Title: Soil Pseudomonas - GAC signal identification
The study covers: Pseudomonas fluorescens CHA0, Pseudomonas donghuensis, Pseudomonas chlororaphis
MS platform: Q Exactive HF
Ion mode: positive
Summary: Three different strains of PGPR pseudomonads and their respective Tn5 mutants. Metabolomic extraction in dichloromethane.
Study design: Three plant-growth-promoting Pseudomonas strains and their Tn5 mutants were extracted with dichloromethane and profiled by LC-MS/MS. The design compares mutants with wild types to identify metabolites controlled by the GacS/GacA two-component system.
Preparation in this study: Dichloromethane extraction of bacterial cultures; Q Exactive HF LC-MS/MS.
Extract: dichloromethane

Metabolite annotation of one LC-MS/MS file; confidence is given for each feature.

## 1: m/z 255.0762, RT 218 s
BIG PEAKS (over 40%): [227.0813 [C13H11N2O2+ (loss of CO)] 255.0758 [precursor]]
MID-SIZE PEAKS (10 to 40%): [181.0758 [C12H9N2+ (loss of C2H2O3)]]
SMALL PEAKS (up to 10%): [209.0709 [C13H9N2O+ (loss of CH2O2)]]
Identity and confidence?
Likely formula C14H10N2O3 ([M+H]+, ion C14H11N2O3+).
Ranked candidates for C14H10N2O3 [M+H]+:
  9H-Pyrido(3,4-b)indole-3-carboxylic acid, 1-acetyl-, CC(=O)c1nc(C(=O)O)cc2c1[nH]c1ccccc12: 0.15
  O=C(O)c1cc2c([nH]c3ccccc32)c(C=CO)n1 (in silico): 0.05
  5-methyl-4-oxo-1H-1,10-phenanthroline-2-carboxylic acid, Cc1cc2cccnc2c2[nH]c(C(=O)O)cc(=O)c12: 0.03
  none of these: 0.77

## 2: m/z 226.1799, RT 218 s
BIG PEAKS (over 40%): [81.0704 [C6H9+] 83.0859 [C6H11+] 95.0857 [C7H11+] 97.1014 [C7H13+] 163.1479 [C12H19+ (loss of CH5NO2)] 180.1744 [C12H22N+ (loss of CH2O2)] 226.1801 [precursor]]
MID-SIZE PEAKS (10 to 40%): [55.0550 [C4H7+] 57.0704 [C4H9+] 67.0547 [C5H7+] 69.0705 [C5H9+] 93.0700 [C7H9+] 107.0859 [C8H11+] 121.1009 [C9H13+]]
Which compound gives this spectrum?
The ion is C13H24NO2+.

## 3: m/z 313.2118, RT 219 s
BIG PEAKS (over 40%): [56.0501 [C3H6N+]]
MID-SIZE PEAKS (10 to 40%): [102.0552 [C4H8NO2+] 212.1642 [C12H22NO2+] 296.1855 [C16H26NO4+ (loss of NH3)] 313.2116 [precursor]]
What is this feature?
The ion is C16H29N2O4+.

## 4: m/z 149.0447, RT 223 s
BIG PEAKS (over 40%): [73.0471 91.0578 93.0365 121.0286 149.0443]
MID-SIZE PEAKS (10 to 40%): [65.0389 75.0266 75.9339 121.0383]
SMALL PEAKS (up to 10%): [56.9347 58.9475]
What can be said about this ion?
Not annotated.

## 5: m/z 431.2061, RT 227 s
BIG PEAKS (over 40%): [119.0856 [C9H11+]]
MID-SIZE PEAKS (10 to 40%): [107.0856 [C8H11+] 135.0804 [C9H11O+]]
SMALL PEAKS (up to 10%): [53.0289 53.0358 55.9173 79.0545 [C6H7+] 120.0292 172.8725 261.2711]
Identity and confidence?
The ion is C24H31O7+.

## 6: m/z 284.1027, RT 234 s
BIG PEAKS (over 40%): [185.0708 [C11H9N2O+ (loss of C4H5NO2)] 213.0656 [C12H9N2O2+ (loss of C3H5NO)] 238.0972 [C14H12N3O+ (loss of CH2O2)]]
MID-SIZE PEAKS (10 to 40%): [284.1021 [precursor]]
What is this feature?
Likely formula C15H13N3O3 ([M+H]+, ion C15H14N3O3+).
Ranked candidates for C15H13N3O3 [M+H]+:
  2-(9H-pyrido[3,4-b]indole-3-carbonylamino)propanoic acid, CC(NC(=O)c1cc2c(cn1)[nH]c1ccccc12)C(=O)O: 0.29
  CC(NC(=O)c1nccc2c1[nH]c1ccccc12)C(=O)O (in silico): 0.15
  none of these: 0.56

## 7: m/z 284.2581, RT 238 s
BIG PEAKS (over 40%): [284.2581 [precursor]]
MID-SIZE PEAKS (10 to 40%): [55.0548 [C4H7+] 69.0704 [C5H9+] 83.0860 [C6H11+] 90.0553 [C3H8NO2+]]
SMALL PEAKS (up to 10%): [57.0704 [C4H9+] 60.0448 [C2H6NO+] 72.0448 [C3H6NO+] 97.1012 [C7H13+] 185.0704 213.0655 222.1460 238.0958 254.2469]
Annotation?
The ion is C17H34NO2+.

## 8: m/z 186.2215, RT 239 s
BIG PEAKS (over 40%): [57.0705 [C4H9+] 71.0861 [C5H11+] 186.2214 [precursor]]
MID-SIZE PEAKS (10 to 40%): [85.1016 [C6H13+]]
Which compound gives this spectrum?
The ion is C12H28N+. Class: Organonitrogen compounds.

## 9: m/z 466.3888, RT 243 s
BIG PEAKS (over 40%): [212.2370 [C14H30N+]]
MID-SIZE PEAKS (10 to 40%): [69.0704 [C5H9+] 83.0858 [C6H11+] 97.1015 [C7H13+]]
SMALL PEAKS (up to 10%): [55.0547 [C4H7+] 57.0703 [C4H9+] 64.9611 224.9868 352.0953]
Best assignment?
Tentative composition C28H52NO4+.

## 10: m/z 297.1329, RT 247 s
BIG PEAKS (over 40%): [133.0648 [C9H9O+]]
MID-SIZE PEAKS (10 to 40%): [283.0305]
SMALL PEAKS (up to 10%): [218.7759 266.9987]
What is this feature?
Likely formula C15H20O6 ([M+H]+, ion C15H21O6+). Class: Benzene and substituted derivatives.

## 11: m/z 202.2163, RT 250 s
BIG PEAKS (over 40%): [57.0705 [C4H9+] 71.0861 [C5H11+] 202.2162 [precursor]]
MID-SIZE PEAKS (10 to 40%): [85.1015 [C6H13+]]
SMALL PEAKS (up to 10%): [68.9536]
Which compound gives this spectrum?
The ion is C12H28NO+.

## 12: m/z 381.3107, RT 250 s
BIG PEAKS (over 40%): [182.1900 [C12H24N+] 381.3105 [precursor]]
MID-SIZE PEAKS (10 to 40%): [98.0603 [C5H8NO+] 164.1069 [C10H14NO+] 181.1333 [C10H17N2O+] 200.1277 [C10H18NO3+] 363.2997 [C22H39N2O2+ (loss of H2O)]]
SMALL PEAKS (up to 10%): [72.0812 [C4H10N+] 74.0603 [C3H8NO+] 83.0493 [C5H7O+] 105.0335 [C7H5O+] 136.1118 [C9H14N+] 154.1226 [C9H16NO+] 182.1165]
Which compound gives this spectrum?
Likely formula C22H40N2O3 ([M+H]+, ion C22H41N2O3+).
Ranked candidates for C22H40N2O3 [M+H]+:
  CC1(C)CC2(CC(C)(C)N1O)OC1(CCCCCCCCCCC1)NC2=O: 0.29
  CC1(C)CC2(CC(C)(CO)N1)OC1(CCCCCCCCCCC1)NC2=O (in silico): 0.04
  none of these: 0.67

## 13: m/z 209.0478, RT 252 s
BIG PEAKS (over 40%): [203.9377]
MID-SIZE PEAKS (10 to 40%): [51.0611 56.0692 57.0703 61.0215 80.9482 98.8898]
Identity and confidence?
No confident match or formula.

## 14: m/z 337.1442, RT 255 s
BIG PEAKS (over 40%): [169.0758 [C11H9N2+]]
MID-SIZE PEAKS (10 to 40%): [130.0650 [C9H8N+] 181.0757 [C12H9N2+] 208.0867 [C13H10N3+] 220.0867 [C14H10N3+] 337.1444 [precursor]]
SMALL PEAKS (up to 10%): [207.0785 310.1316 320.1179 [C22H14N3+ (loss of NH3)]]
Identity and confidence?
The ion is C22H17N4+. Class: Harmala alkaloids.

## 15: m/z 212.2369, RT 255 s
BIG PEAKS (over 40%): [55.0548 [C4H7+] 69.0704 [C5H9+] 83.0859 [C6H11+] 212.2368 [precursor]]
MID-SIZE PEAKS (10 to 40%): [57.0705 [C4H9+] 71.0860 [C5H11+] 97.1014 [C7H13+]]
SMALL PEAKS (up to 10%): [111.1169 [C8H15+]]
Annotation?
The ion is C14H30N+.

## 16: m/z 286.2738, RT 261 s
BIG PEAKS (over 40%): [286.2737 [precursor]]
MID-SIZE PEAKS (10 to 40%): [57.0705 [C4H9+] 60.0450 [C2H6NO+] 71.0860 [C5H11+] 90.0554 [C3H8NO2+] 218.7851]
SMALL PEAKS (up to 10%): [52.0539 72.0447 [C3H6NO+] 85.1016 [C6H13+] 104.0709 [C4H10NO2+] 137.9676 180.9769 256.2639 [C16H34NO+ (loss of CH2O)] 268.2633 [C17H34NO+ (loss of H2O)]]
What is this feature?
The ion is C17H36NO2+.

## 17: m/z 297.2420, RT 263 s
BIG PEAKS (over 40%): [57.0705 [C4H9+] 133.0649 [C9H9O+] 283.0304]
MID-SIZE PEAKS (10 to 40%): [67.0547 [C5H7+] 69.0705 [C5H9+] 81.0703 [C6H9+] 91.0576 93.0701 [C7H9+] 95.0859 [C7H11+] 109.1012 [C8H13+] 121.1012 [C9H13+] 135.1166 [C10H15+] 266.9981 279.2313 [C18H31O2+ (loss of H2O)]]
Which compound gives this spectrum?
The ion is C18H33O3+.

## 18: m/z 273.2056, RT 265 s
BIG PEAKS (over 40%): [57.0341 [C3H5O+] 117.0547 [C5H9O3+]]
MID-SIZE PEAKS (10 to 40%): [61.0290 [C2H5O2+]]
SMALL PEAKS (up to 10%): [55.0548 [C4H7+] 75.0444 [C3H7O2+] 83.0860 [C6H11+]]
What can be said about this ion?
Likely formula C15H28O4 ([M+H]+, ion C15H29O4+).
Ranked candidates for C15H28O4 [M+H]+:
  (2-nonyl-1,3-dioxolan-4-yl)methyl acetate, CCCCCCCCCC1OCC(COC(C)=O)O1: 0.43
  none of these: 0.57

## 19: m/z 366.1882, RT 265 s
BIG PEAKS (over 40%): [152.0316 [C5H7NNaO3+] 170.0421 [C5H9NNaO4+] 366.1880 [precursor]]
MID-SIZE PEAKS (10 to 40%): [124.0369 [C4H7NNaO2+] 237.1457 [C12H22NaO3+]]
Annotation?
Likely formula C17H29NO6 ([M+Na]+, ion C17H29NNaO6+).
Ranked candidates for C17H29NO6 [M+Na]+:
  CC(=O)CCCCCCCCCC(=O)NC(CCC(=O)O)C(=O)O (in silico): 0.09
  CCCCCCCCCC(=O)CC(=O)NC(CCC(=O)O)C(=O)O (in silico): 0.06
  none of these: 0.85

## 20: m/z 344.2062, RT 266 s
BIG PEAKS (over 40%): [84.0448 [C4H6NO+] 130.0498 [C5H8NO3+] 197.1533 [C12H21O2+]]
MID-SIZE PEAKS (10 to 40%): [102.0552 [C4H8NO2+] 148.0602 [C5H10NO4+]]
SMALL PEAKS (up to 10%): [71.0860 [C5H11+] 214.1798 [C12H24NO2+]]
Which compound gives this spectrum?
Likely formula C17H29NO6 ([M+H]+, ion C17H30NO6+). Class: Carboxylic acids and derivatives.
Ranked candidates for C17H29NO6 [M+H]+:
  CCCCCCCCCC(=O)CC(=O)NC(CCC(=O)O)C(=O)O (in silico): 0.19
  2-(2-oxododecanoylamino)pentanedioic acid, CCCCCCCCCCC(=O)C(=O)NC(CCC(=O)O)C(=O)O: 0.05
  none of these: 0.76
